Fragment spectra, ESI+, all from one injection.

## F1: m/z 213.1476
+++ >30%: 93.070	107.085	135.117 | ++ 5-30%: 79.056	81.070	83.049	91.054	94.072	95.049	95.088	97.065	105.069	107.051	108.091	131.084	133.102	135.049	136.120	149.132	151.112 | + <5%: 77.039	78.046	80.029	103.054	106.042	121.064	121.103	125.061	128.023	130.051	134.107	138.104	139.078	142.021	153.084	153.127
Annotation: The ion is C12H21O3+. Estimated probability 1.00. Elutes at 180 s.
Candidates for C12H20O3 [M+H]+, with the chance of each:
- 0.19 Dihydrojasmonic Acid, CCCCCC1C(=O)CCC1CC(=O)O
- 0.81 other
Peak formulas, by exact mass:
- m/z 77.039 C6H5+
- m/z 81.070 C6H9+
- m/z 83.049 C5H7O+
- m/z 91.054 C7H7+
- m/z 93.070 C7H9+
- m/z 95.049 C6H7O+
- m/z 97.065 C6H9O+
- m/z 103.054 C8H7+
- m/z 105.069 C8H9+
- m/z 107.085 C8H11+
- m/z 131.084 C10H11+ (loss of C2H10O3)
- m/z 133.102 C10H13+ (loss of C2H8O3)
- m/z 135.117 C10H15+ (loss of C2H6O3)
- m/z 149.132 C11H17+ (loss of CH2O2 + H2O)
- m/z 151.112 C10H15O+ (loss of C2H6O2)

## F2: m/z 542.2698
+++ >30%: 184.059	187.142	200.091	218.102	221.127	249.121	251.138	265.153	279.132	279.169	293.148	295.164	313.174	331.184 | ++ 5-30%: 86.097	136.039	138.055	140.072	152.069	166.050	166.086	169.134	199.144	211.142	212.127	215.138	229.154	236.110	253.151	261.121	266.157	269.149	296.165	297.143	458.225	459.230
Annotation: Ion C25H40N3O10+, likely [M+H]+ of C25H39N3O10; structure open. Estimated probability 0.94. Elutes at 186 s.
Candidates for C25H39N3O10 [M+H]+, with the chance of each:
- 0.18 CC(C)CC(NC(=O)C(NCC(=O)C(O)C(O)C(O)CO)C(C)O)C(=O)NC(Cc1ccccc1)C(=O)O (in silico)
- 0.03 CCC(C)C(NC(=O)C(NCC(=O)C(O)C(O)C(O)CO)C(C)O)C(=O)NC(Cc1ccccc1)C(=O)O (in silico)
- 0.79 other
Peak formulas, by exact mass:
- m/z 86.097 C5H12N+
- m/z 136.039 C7H6NO2+
- m/z 138.055 C7H8NO2+
- m/z 140.072 C7H10NO2+
- m/z 152.069 C8H10NO2+
- m/z 166.050 C8H8NO3+
- m/z 166.086 C9H12NO2+
- m/z 169.134 C9H17N2O+
- m/z 184.059 C8H10NO4+
- m/z 199.144 C10H19N2O2+
- m/z 200.091 C9H14NO4+
- m/z 212.127 C11H18NO3+
- m/z 215.138 C10H19N2O3+
- m/z 218.102 C9H16NO5+
- m/z 221.127 C12H17N2O2+
- m/z 229.154 C11H21N2O3+
- m/z 249.121 C13H17N2O3+
- m/z 251.138 C13H19N2O3+
- m/z 265.153 C14H21N2O3+
- m/z 269.149 C13H21N2O4+
- m/z 279.132 C14H19N2O4+
- m/z 279.169 C15H23N2O3+
- m/z 293.148 C15H21N2O4+
- m/z 295.164 C15H23N2O4+
- m/z 297.143 C14H21N2O5+
- m/z 313.174 C15H25N2O5+
- m/z 331.184 C15H27N2O6+

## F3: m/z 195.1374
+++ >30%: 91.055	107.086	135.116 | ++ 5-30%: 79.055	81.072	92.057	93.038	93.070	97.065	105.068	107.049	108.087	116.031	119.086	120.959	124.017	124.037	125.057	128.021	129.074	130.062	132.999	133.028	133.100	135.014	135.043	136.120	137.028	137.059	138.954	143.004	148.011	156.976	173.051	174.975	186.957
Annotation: The ion is C12H19O2+. Estimated probability 0.99. Elutes at 180 s.
Candidates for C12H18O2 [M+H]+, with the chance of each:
- 0.27 C=C(C)C1CC=C(C)C(OC(C)=O)C1
- 0.06 Myrtenyl acetate, CC(=O)OCC1=CCC2CC1C2(C)C
- 0.67 other
Peak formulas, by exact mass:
- m/z 79.055 C6H7+
- m/z 91.055 C7H7+
- m/z 93.070 C7H9+
- m/z 97.065 C6H9O+ (loss of C6H10O)
- m/z 107.049 C7H7O+ (loss of C5H12O)
- m/z 107.086 C8H11+ (loss of C4H8O2)
- m/z 119.086 C9H11+ (loss of C3H8O2)
- m/z 133.100 C10H13+ (loss of C2H6O2)
- m/z 135.116 C10H15+ (loss of C2H4O2)
- m/z 137.059 C8H9O2+ (loss of C4H10)

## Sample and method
Sample origin: Mus musculus
Instrument: maXis
Time: day after treatment: d8
Treatment: drinking water only (control)
Material: feces
Treatment stage: Post-treatment
Method: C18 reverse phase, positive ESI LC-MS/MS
Tags: Metabolomics
Accession: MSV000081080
